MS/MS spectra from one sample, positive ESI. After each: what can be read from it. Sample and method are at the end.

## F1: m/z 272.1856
strong (>30%): 58.0652 [C3H8N+] 272.1857 [C14H26NO4+ (precursor)]
medium (5-30%): 81.0699 [C6H9+] 123.1168 [C9H15+] 115.0390 [C5H7O3+] 84.0807 [C5H10N+]
weak (<5%): 140.1434 [C9H18N+]
Call: C14H26NO4+; most likely C14H25NO4 as [M+H]+. No structure assigned. (p = 0.98).
Ranked candidates for C14H25NO4 [M+H]+: 25% COC(=O)CCC(=O)OC1CC(C)(C)NC(C)(C)C1 | 23% CC1(C)CC(OC(=O)CCCC(=O)O)CC(C)(C)N1 | 4% CC(CC(=O)OC1CC(C)(C)NC(C)(C)C1)C(=O)O | 48% not listed

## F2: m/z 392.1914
strong (>30%): 99.0441 [C5H7O2+]
medium (5-30%): 392.1914 [C17H30NO9+ (precursor)] 171.0651 [C8H11O4+] 55.0178 [C3H3O+]
weak (<5%): 375.1643
Call: C17H30NO9+; most likely C17H26O9 as [M+NH4]+. No structure assigned. Class: Carboxylic acids and derivatives. (p = 0.95).
Ranked candidates for C17H26O9 [M+NH4]+: 17% C=CC(=O)OCCOCCOCCOCCOC(=O)CCOC(=O)C=C (in silico) | 83% not listed

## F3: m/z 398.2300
strong (>30%): 257.2112 [C15H29O3+] 398.2300 [C17H37NO7P+ (precursor)] 380.2196 [C17H35NO6P+ (loss of H2O)]
medium (5-30%): 62.0601 [C2H8NO+] 337.1772 [C15H30O6P+ (loss of C2H7NO)] 226.2163 [C14H28NO+] 57.0699 [C4H9+]
Call: lysophosphatidylethanolamine; LPE 12:0; C17H36NO7P; [M+H]+.

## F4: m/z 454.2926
strong (>30%): 454.2925 [C21H45NO7P+ (precursor)] 313.2738 [C19H37O3+] 436.2822 [C21H43NO6P+ (loss of H2O)]
medium (5-30%): 62.0601 [C2H8NO+] 282.2792 [C18H36NO+] 393.2407 [C19H38O6P+ (loss of C2H7NO)] 57.0698 [C4H9+]
weak (<5%): 71.0856 [C5H11+] 216.0626 85.1011
Call: Lipid: LPE 16:0 (C21H44NO7P, [M+H]+).

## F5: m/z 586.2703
strong (>30%): 99.0440 [C5H7O2+] 586.2703 [C24H44NO15+ (precursor)]
medium (5-30%): 117.0182 [C4H5O4+] 347.1699 [C16H27O8+]
weak (<5%): 569.2438 [C24H41O15+ (loss of NH3)] 365.1442 249.1333
Call: Tentative composition C24H44NO15+. (p = 0.51).

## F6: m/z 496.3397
strong (>30%): 104.1070 [C5H14NO+] 184.0733 [C5H15NO4P+] 496.3397 [C24H51NO7P+ (precursor)] 86.0964 [C5H12N+] 124.9998 [C2H6O4P+]
medium (5-30%): 60.0808 [C3H10N+] 478.3289 [C24H49NO6P+ (loss of H2O)] 71.0729
weak (<5%): 57.0698 [C4H9+]
Call: Lipid: LPC 16:0 (C24H50NO7P, [M+H]+).

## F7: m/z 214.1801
strong (>30%): 214.1801 [C12H24NO2+ (precursor)] 95.0855 [C7H11+] 161.1325 [C12H17+ (loss of 2 H2O + NH3)] 179.1431 [C12H19O+ (loss of H2O + NH3)]
Call: Ion formula C12H24NO2+; adduct and structure open. (p = 0.99).

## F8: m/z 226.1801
strong (>30%): 226.1801 [C13H24NO2+ (precursor)] 55.0542 [C4H7+] 83.0855 [C6H11+] 180.1746 [C12H22N+ (loss of CH2O2)] 69.0698 [C5H9+] 81.0699 [C6H9+]
medium (5-30%): 95.0855 [C7H11+] 57.0699 [C4H9+] 107.0854 [C8H11+] 163.1482 [C12H19+ (loss of CH5NO2)] 97.1011 [C7H13+] 93.0698 [C7H9+] 67.0542 [C5H7+] 79.0542 [C6H7+] 121.1012 [C9H13+] 198.1852 208.1697 181.1589 [C12H21O+ (loss of CH3NO)]
Call: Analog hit: FA 13:1;O2 | [M+H-H2O]+ | delta -0.9840 | +HN -O. (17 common, 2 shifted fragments) Ion formula C13H24NO2+. Probably O replaced by NH (such as acid to amide); the site is not known. The scaffold is a hypothesis.

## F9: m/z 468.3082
strong (>30%): 104.1070 [C5H14NO+] 184.0734 [C5H15NO4P+] 468.3085 [C22H47NO7P+ (precursor)] 86.0964 [C5H12N+] 124.9999 [C2H6O4P+]
medium (5-30%): 60.0808 [C3H10N+] 450.2979 [C22H45NO6P+ (loss of H2O)] 57.0699 [C4H9+]
weak (<5%): 71.0730 52.0345
Call: Level 3: LPC 14:0 | C22H46NO7P | [M+H]+.

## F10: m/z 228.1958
strong (>30%): 95.0855 [C7H11+] 67.0542 [C5H7+] 81.0699 [C6H9+] 109.1012 [C8H13+] 55.0542 [C4H7+] 175.1481 [C13H19+ (loss of 2 H2O + NH3)] 83.0856 [C6H11+]
medium (5-30%): 193.1588 [C13H21O+ (loss of H2O + NH3)] 69.0699 [C5H9+] 228.1962 [C13H26NO2+ (precursor)] 97.1011 [C7H13+] 93.0700 [C7H9+] 133.1012 [C10H13+ (loss of C3H13NO2)] 211.1681 119.0851 [C9H11+] 79.0544 [C6H7+]
Call: Ion formula C13H26NO2+; adduct and structure open. (p = 1.00).

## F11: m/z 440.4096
strong (>30%): 440.4098 [C27H54NO3+ (precursor)] 283.2632 [C18H35O2+] 102.0914 [C5H12NO+]
medium (5-30%): 340.3210 [C21H42NO2+] 62.0601 [C2H8NO+] 85.0648 [C5H9O+] 57.0699 [C4H9+] 84.0808 [C5H10N+] 81.0699 [C6H9+]
Call: C27H54NO3+; most likely C27H53NO3 as [M+H]+. No structure assigned. (p = 0.96).
Ranked candidates for C27H53NO3 [M+H]+: 20% CCCCCCCCCCCCCCCC(=O)OCCN1C(C)(C)CC(O)CC1(C)C (in silico) | 80% not listed

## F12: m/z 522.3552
strong (>30%): 104.1070 [C5H14NO+] 184.0734 [C5H15NO4P+] 522.3552 [C26H53NO7P+ (precursor)] 86.0964 [C5H12N+] 124.9999 [C2H6O4P+]
medium (5-30%): 60.0808 [C3H10N+] 504.3449 [C26H51NO6P+ (loss of H2O)] 71.0730
weak (<5%): 58.0398
Call: [M+H]+ of LPC 18:1, C26H52NO7P (rule-based lipid annotation).

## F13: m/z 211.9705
strong (>30%): 211.9706 [C8H7BrNO+ (precursor)] 104.0494 [C7H6N+] 183.9756 [C7H7BrN+ (loss of CO)]
medium (5-30%): 105.0573 [C7H7N+•] 122.0601 78.0464 [C6H6+•] 53.0386 [C4H5+] 95.0491 [C6H7O+]
weak (<5%): 156.9648 [C6H6Br+ (loss of C2HNO)] 77.0385 [C6H5+] 145.0759
Call: Ion formula C8H7BrNO+; adduct and structure open. (p = 0.99).

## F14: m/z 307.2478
strong (>30%): 59.0492 [C3H7O+]
medium (5-30%): 307.2487 [C16H35O5+ (precursor)] 173.1536 [C10H21O2+] 115.1118 [C7H15O+]
Call: C16H35O5+; most likely C16H34O5 as [M+H]+. No structure assigned. (p = 0.99).
Ranked candidates for C16H34O5 [M+H]+: 30% CCCCOCC(C)OCC(C)OCC(C)OCC(C)O | 24% 3-[3-[3-(3-butoxypropoxy)propoxy]propoxy]propan-1-ol, CCCCOCCCOCCCOCCCOCCCO | 5% 2-[2-[2-(2-butoxypropoxy)propoxy]propoxy]propan-1-ol, CCCCOC(C)COC(C)COC(C)COC(C)CO | 41% not listed

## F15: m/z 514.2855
strong (>30%): 99.0441 [C5H7O2+]
medium (5-30%): 514.2855 [C22H44NO12+ (precursor)] 497.2590 [C22H41O12+ (loss of NH3)] 249.1333 [C11H21O6+] 347.1703
weak (<5%): 89.0598 117.0547 161.0810 55.0178 73.0284
Call: C22H44NO12+; most likely C22H40O12 as [M+NH4]+. No structure assigned. (p = 0.95).
Ranked candidates for C22H40O12 [M+NH4]+: 6% C=CC(=O)OCCOCCOCCOCCOCCOCCOCCOCCOCCC(=O)O | 5% O=C1CCOCCOCCOCCOCCOC(=O)CCOCCOCCOCCOCCO1 (in silico) | 89% not listed

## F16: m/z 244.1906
strong (>30%): 226.1801 [C13H24NO2+ (loss of H2O)]
medium (5-30%): 83.0855 [C6H11+] 55.0543 [C4H7+] 69.0699 [C5H9+] 81.0698 [C6H9+] 95.0855 [C7H11+] 180.1746 [C12H22N+ (loss of CH2O2 + H2O)] 107.0855 [C8H11+] 97.1012 [C7H13+]
Call: C13H26NO3+; most likely C13H25NO3 as [M+H]+. No structure assigned. Class: Fatty Acyls. (p = 0.96).

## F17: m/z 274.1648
strong (>30%): 257.1383 [C13H21O5+ (loss of NH3)] 239.1278 [C13H19O4+ (loss of H2O + NH3)] 274.1655 [C13H24NO5+ (precursor)] 113.0597 [C6H9O2+] 193.1223 [C12H17O2+ (loss of CH7NO3)]
Call: Ion formula C13H24NO5+; adduct and structure open. (p = 0.99).

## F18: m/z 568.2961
strong (>30%): 99.0441 [C5H7O2+] 568.2961 [C25H46NO13+ (precursor)]
medium (5-30%): 347.1701 [C16H27O8+]
weak (<5%): 551.2696 231.1226 143.0706
Call: C25H46NO13+; most likely C25H42O13 as [M+NH4]+. No structure assigned. (p = 0.86).

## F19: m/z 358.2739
strong (>30%): 60.0444 [C2H6NO+] 358.2743 [C23H36NO2+ (precursor)] 131.0856 [C10H11+] 299.2371 [C21H31O+ (loss of C2H5NO)] 281.2267 [C21H29+ (loss of C2H7NO2)] 145.1014 [C11H13+] 143.0856 [C11H11+] 67.0543 [C5H7+] 105.0698 [C8H9+] 81.0699 [C6H9+] 340.2635 [C23H34NO+ (loss of H2O)] 155.0854 [C12H11+] 93.0699 [C7H9+] 183.1169 [C14H15+] 157.1013 [C12H13+]
medium (5-30%): 169.1011 [C13H13+] 91.0542 [C7H7+] 79.0543 [C6H7+]
Call: Ion formula C23H36NO2+; adduct and structure open. (p = 0.97).

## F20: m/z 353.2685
strong (>30%): 353.2687 [C21H37O4+ (precursor)] 183.1380 [C11H19O2+]
medium (5-30%): 251.2370 [C17H31O+] 169.1588 [C11H21O+] 95.0855 [C7H11+] 81.0699 [C6H9+] 141.1275 [C9H17O+] 279.2318 [C18H31O2+ (loss of C3H6O2)] 57.0699 [C4H9+] 71.0856 [C5H11+] 67.0542 [C5H7+] 109.1012 [C8H13+]
weak (<5%): 57.0335 [C3H5O+] 121.1012 [C9H13+]
Call: Tentative composition C21H37O4+. (p = 0.70).

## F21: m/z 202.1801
strong (>30%): 202.1802 [C11H24NO2+ (precursor)] 62.0600 [C2H8NO+]
medium (5-30%): 130.0086 148.0185 123.1168 [C9H15+ (loss of C2H9NO2)]
Call: C11H24NO2+; most likely C11H23NO2 as [M+H]+. No structure assigned. (p = 0.90).
Ranked candidates for C11H23NO2 [M+H]+: 36% N-(2-hydroxyethyl)nonanamide, CCCCCCCCC(=O)NCCO | 15% N-(2-hydroxyethyl)-7-methyloctanamide, CC(C)CCCCCC(=O)NCCO | 12% 4-Hydroxy-1-(2-hydroxyethyl)-2,2,6,6-tetramethylpiperidine, CC1(C)CC(O)CC(C)(C)N1CCO | 37% not listed

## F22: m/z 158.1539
strong (>30%): 158.1540 [C9H20NO+ (precursor)]
medium (5-30%): 102.0913 [C5H12NO+ (loss of C4H8)] 57.0699 [C4H9+] 46.0288 [CH4NO+]
Call: C9H20NO+; most likely C9H19NO as [M+H]+. No structure assigned. (p = 0.99).

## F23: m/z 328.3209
strong (>30%): 60.0444 [C2H6NO+] 310.3105 [C20H40NO+ (loss of H2O)] 328.3213 [C20H42NO2+ (precursor)]
medium (5-30%): 67.0542 [C5H7+] 81.0699 [C6H9+] 95.0855 [C7H11+] 55.0542 [C4H7+]
Call: Ion formula C20H42NO2+; adduct and structure open. (p = 1.00).

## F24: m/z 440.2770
strong (>30%): 184.0733 [C5H15NO4P+] 104.1070 [C5H14NO+] 86.0964 [C5H12N+] 440.2769 [C20H43NO7P+ (precursor)] 124.9998 [C2H6O4P+]
medium (5-30%): 60.0808 [C3H10N+] 422.2661 [C20H41NO6P+ (loss of H2O)] 57.0699 [C4H9+]
Call: Fragments are those of a lysophosphatidylcholine. Mass fits LPC 12:0, C20H42NO7P, as [M+H]+.

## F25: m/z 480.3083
strong (>30%): 480.3084 [C23H47NO7P+ (precursor)] 339.2892 [C21H39O3+] 462.2979 [C23H45NO6P+ (loss of H2O)]
medium (5-30%): 62.0601 [C2H8NO+] 308.2946 [C20H38NO+] 419.2538
weak (<5%): 216.0633 [C5H15NO6P+] 69.0698 95.0855 155.0103 83.0855 265.2518 340.2939 97.1012 81.0699 121.1012 109.1010 67.0541
Call: Level 3: LPE 18:1 | C23H46NO7P | [M+H]+.

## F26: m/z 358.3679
strong (>30%): 358.3678 [C22H48NO2+ (precursor)]
medium (5-30%): 88.0756 70.0651 57.0699 [C4H9+] 106.0863 340.3569 [C22H46NO+ (loss of H2O)]
weak (<5%): 102.0913 71.0855 [C5H11+]
Call: Ion formula C22H48NO2+; adduct and structure open. (p = 1.00).

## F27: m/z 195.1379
strong (>30%): 137.0962 [C9H13O+ (loss of C3H6O)] 121.1012 [C9H13+ (loss of C3H6O2)] 195.1380 [C12H19O2+ (precursor)] 93.0699 [C7H9+]
Call: Ion formula C12H19O2+; adduct and structure open. (p = 0.99).

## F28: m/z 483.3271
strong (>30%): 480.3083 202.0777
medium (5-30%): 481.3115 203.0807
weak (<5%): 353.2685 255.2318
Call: Not annotated.

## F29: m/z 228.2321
strong (>30%): 228.2323 [C14H30NO+ (precursor)] 69.0699 [C5H9+]
medium (5-30%): 62.0601 [C2H8NO+] 83.0855 [C6H11+] 55.0542 [C4H7+] 111.1168 [C8H15+] 57.0699 [C4H9+]
weak (<5%): 97.1012 [C7H13+] 88.0756 [C4H10NO+]
Call: C14H30NO+; most likely C14H29NO as [M+H]+. No structure assigned. (p = 0.98).
